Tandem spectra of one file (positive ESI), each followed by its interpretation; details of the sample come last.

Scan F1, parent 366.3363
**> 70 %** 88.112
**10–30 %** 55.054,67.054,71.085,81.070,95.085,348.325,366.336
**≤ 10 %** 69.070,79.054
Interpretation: The ion is C23H44NO2+. Confidence 0.98. RT = 7.5 min.
Peaks: 366.336: C23H44NO2+ precursor; 348.325: C23H42NO+ loss of H2O; 95.085: C7H11+; 88.112: C5H14N+; 81.070: C6H9+; 79.054: C6H7+; 71.085: C5H11+; 69.070: C5H9+; 67.054: C5H7+; 55.054: C4H7+

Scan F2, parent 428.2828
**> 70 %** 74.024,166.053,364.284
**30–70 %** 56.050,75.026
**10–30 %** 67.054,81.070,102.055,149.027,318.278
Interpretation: Likely formula C23H41NO4S ([M+H]+, ion C23H42NO4S+). Confidence 0.96. RT = 7.5 min.
Peaks: 364.284: C22H38NO3+ loss of CH4OS; 318.278: C21H36NO+ loss of C2H6O3S; 166.053: C5H12NO3S+; 149.027: C5H9O3S+; 102.055: C4H8NO2+; 81.070: C6H9+; 74.024: C2H4NO2+; 67.054: C5H7+; 56.050: C3H6N+

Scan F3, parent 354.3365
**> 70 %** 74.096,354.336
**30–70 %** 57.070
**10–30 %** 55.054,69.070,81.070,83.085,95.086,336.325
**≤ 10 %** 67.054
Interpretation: Likely formula C22H43NO2 ([M+H]+, ion C22H44NO2+). Confidence 0.78. RT = 7.6 min.
Peaks: 354.336: C22H44NO2+ precursor; 336.325: C22H42NO+ loss of H2O; 95.086: C7H11+; 83.085: C6H11+; 81.070: C6H9+; 74.096: C4H12N+; 69.070: C5H9+; 67.054: C5H7+; 57.070: C4H9+; 55.054: C4H7+

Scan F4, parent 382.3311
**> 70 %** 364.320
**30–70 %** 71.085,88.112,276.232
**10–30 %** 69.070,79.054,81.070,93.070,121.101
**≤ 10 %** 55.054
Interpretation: Likely formula C23H43NO3 ([M+H]+, ion C23H44NO3+). Confidence 0.83. RT = 7.6 min.
Peaks: 364.320: C23H42NO2+ loss of H2O; 121.101: C9H13+; 93.070: C7H9+; 88.112: C5H14N+; 81.070: C6H9+; 79.054: C6H7+; 71.085: C5H11+; 69.070: C5H9+; 55.054: C4H7+

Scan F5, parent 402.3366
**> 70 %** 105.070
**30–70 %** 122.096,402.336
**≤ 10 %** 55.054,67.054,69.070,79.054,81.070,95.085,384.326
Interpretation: The ion is C26H44NO2+. Confidence 1.00. RT = 7.7 min.
Peaks: 402.336: C26H44NO2+ precursor; 384.326: C26H42NO+ loss of H2O; 122.096: C8H12N+; 105.070: C8H9+; 95.085: C7H11+; 81.070: C6H9+; 79.054: C6H7+; 69.070: C5H9+; 67.054: C5H7+; 55.054: C4H7+

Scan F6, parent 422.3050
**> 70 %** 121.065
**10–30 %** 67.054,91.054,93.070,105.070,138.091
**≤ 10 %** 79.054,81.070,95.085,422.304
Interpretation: The ion is C28H40NO2+. Confidence 0.99. RT = 7.9 min.
Peaks: 422.304: C28H40NO2+ precursor; 138.091: C8H12NO+; 121.065: C8H9O+; 105.070: C8H9+; 95.085: C7H11+; 93.070: C7H9+; 91.054: C7H7+; 81.070: C6H9+; 79.054: C6H7+; 67.054: C5H7+

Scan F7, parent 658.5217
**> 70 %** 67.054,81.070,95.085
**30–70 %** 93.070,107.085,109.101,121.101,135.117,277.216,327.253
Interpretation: Likely formula C37H68O8 ([M+NH4]+, ion C37H72NO8+). Confidence 0.93. RT = 8.1 min.
Peaks: 327.253: C19H35O4+; 277.216: C18H29O2+; 135.117: C10H15+; 121.101: C9H13+; 109.101: C8H13+; 107.085: C8H11+; 95.085: C7H11+; 93.070: C7H9+; 81.070: C6H9+; 67.054: C5H7+

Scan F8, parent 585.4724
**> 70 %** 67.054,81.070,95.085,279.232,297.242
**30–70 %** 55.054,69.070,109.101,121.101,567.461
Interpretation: C34H65O7+ fits the precursor and fragments; [M+H]+ of C34H64O7. Structure not assigned. RT = 8.2 min.
Peaks: 567.461: C34H63O6+ loss of H2O; 297.242: C18H33O3+; 279.232: C18H31O2+; 121.101: C9H13+; 109.101: C8H13+; 95.085: C7H11+; 81.070: C6H9+; 69.070: C5H9+; 67.054: C5H7+; 55.054: C4H7+

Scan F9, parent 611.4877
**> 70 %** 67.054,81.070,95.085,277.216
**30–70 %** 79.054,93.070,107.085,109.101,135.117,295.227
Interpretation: Ion C36H67O7+; neutral C36H66O7, RDBE 4; structure open. RT = 8.2 min.
Peaks: 295.227: C18H31O3+; 277.216: C18H29O2+; 135.117: C10H15+; 109.101: C8H13+; 107.085: C8H11+; 95.085: C7H11+; 93.070: C7H9+; 81.070: C6H9+; 79.054: C6H7+; 67.054: C5H7+

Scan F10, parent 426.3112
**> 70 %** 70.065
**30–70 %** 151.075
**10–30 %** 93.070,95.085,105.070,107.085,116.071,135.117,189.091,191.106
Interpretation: Best formula C26H39N3O2 as [M+H]+; not identified further. RT = 8.3 min.
Peaks: 191.106: C12H15O2+; 189.091: C12H13O2+; 151.075: C9H11O2+; 135.117: C10H15+; 116.071: C5H10NO2+; 107.085: C8H11+; 105.070: C8H9+; 95.085: C7H11+; 93.070: C7H9+; 70.065: C4H8N+

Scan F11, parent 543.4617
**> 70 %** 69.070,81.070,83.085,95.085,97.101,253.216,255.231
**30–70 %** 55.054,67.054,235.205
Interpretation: C32H63O6+ fits the precursor and fragments; [M+H]+ of C32H62O6. Structure not assigned. RT = 8.3 min.
Peaks: 255.231: C16H31O2+; 253.216: C16H29O2+; 235.205: C16H27O+; 97.101: C7H13+; 95.085: C7H11+; 83.085: C6H11+; 81.070: C6H9+; 69.070: C5H9+; 67.054: C5H7+; 55.054: C4H7+

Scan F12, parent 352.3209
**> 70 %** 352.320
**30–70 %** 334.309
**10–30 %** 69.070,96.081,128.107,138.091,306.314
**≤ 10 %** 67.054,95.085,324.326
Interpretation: The ion is C22H42NO2+. Confidence 0.99. RT = 8.4 min.
Peaks: 352.320: C22H42NO2+ precursor; 334.309: C22H40NO+ loss of H2O; 324.326: C21H42NO+ loss of CO; 306.314: C21H40N+ loss of CH2O2; 138.091: C8H12NO+; 128.107: C7H14NO+; 96.081: C6H10N+; 95.085: C7H11+; 69.070: C5H9+; 67.054: C5H7+

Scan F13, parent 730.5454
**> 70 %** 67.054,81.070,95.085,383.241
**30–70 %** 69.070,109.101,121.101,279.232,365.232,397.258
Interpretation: Likely formula C40H72O10 ([M+NH4]+, ion C40H76NO10+). Confidence 0.92. RT = 8.4 min.
Peaks: 397.258: C22H37O6+; 383.241: C21H35O6+; 365.232: C21H33O5+; 279.232: C18H31O2+; 121.101: C9H13+; 109.101: C8H13+; 95.085: C7H11+; 81.070: C6H9+; 69.070: C5H9+; 67.054: C5H7+

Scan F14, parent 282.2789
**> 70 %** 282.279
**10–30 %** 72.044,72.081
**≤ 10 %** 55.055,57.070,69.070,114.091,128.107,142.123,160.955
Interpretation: Likely formula C18H35NO ([M+H]+, ion C18H36NO+). Confidence 0.94. RT = 8.6 min.
Peaks: 282.279: C18H36NO+ precursor; 142.123: C8H16NO+ loss of C10H20; 128.107: C7H14NO+ loss of C11H22; 114.091: C6H12NO+ loss of C12H24; 72.081: C4H10N+; 72.044: C3H6NO+; 69.070: C5H9+; 57.070: C4H9+; 55.055: C4H7+

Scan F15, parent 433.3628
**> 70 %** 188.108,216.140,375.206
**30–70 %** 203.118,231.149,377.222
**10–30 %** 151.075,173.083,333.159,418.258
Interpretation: No confident match or formula. RT = 9.0 min

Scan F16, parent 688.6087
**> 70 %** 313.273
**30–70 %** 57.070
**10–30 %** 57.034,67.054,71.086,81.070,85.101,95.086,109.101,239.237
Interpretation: The ion is C40H82NO7+. Confidence 0.91. RT = 9.0 min.
Peaks: 313.273: C19H37O3+; 239.237: C16H31O+; 109.101: C8H13+; 95.086: C7H11+; 85.101: C6H13+; 81.070: C6H9+; 71.086: C5H11+; 67.054: C5H7+; 57.070: C4H9+; 57.034: C3H5O+

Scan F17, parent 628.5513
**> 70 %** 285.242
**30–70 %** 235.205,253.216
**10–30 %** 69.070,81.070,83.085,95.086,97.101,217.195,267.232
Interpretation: Tentative composition C37H74NO6+. Confidence 0.69. RT = 9.0 min.
Peaks: 285.242: C17H33O3+; 267.232: C17H31O2+; 253.216: C16H29O2+; 235.205: C16H27O+; 217.195: C16H25+; 97.101: C7H13+; 95.086: C7H11+; 83.085: C6H11+; 81.070: C6H9+; 69.070: C5H9+

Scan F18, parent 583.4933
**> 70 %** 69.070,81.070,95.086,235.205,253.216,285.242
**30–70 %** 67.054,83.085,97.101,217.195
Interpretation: The ion is C35H67O6+. This ion alone may not settle the call. Confidence 0.91. RT = 9.1 min.
Peaks: 285.242: C17H33O3+; 253.216: C16H29O2+; 235.205: C16H27O+; 217.195: C16H25+; 97.101: C7H13+; 95.086: C7H11+; 83.085: C6H11+; 81.070: C6H9+; 69.070: C5H9+; 67.054: C5H7+

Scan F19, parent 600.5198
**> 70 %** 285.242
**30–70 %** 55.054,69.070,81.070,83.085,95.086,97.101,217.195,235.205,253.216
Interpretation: Likely formula C35H66O6 ([M+NH4]+, ion C35H70NO6+). Confidence 0.84. RT = 9.1 min.
Peaks: 285.242: C17H33O3+; 253.216: C16H29O2+; 235.205: C16H27O+; 217.195: C16H25+; 97.101: C7H13+; 95.086: C7H11+; 83.085: C6H11+; 81.070: C6H9+; 69.070: C5H9+; 55.054: C4H7+

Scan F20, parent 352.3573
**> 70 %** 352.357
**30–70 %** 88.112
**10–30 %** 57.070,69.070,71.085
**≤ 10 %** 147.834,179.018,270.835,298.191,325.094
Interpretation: The ion is C23H46NO+. Confidence 0.94. RT = 9.3 min.
Peaks: 352.357: C23H46NO+ precursor; 88.112: C5H14N+; 71.085: C5H11+; 69.070: C5H9+; 57.070: C4H9+

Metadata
Sample origin: Mus musculus
Instrument: Q Exactive
Sample metadata: material: feces; strain: C57BL/6J; method: Q Exactive
Dataset: Hyperglycemic Gut Antibiotic Resilience
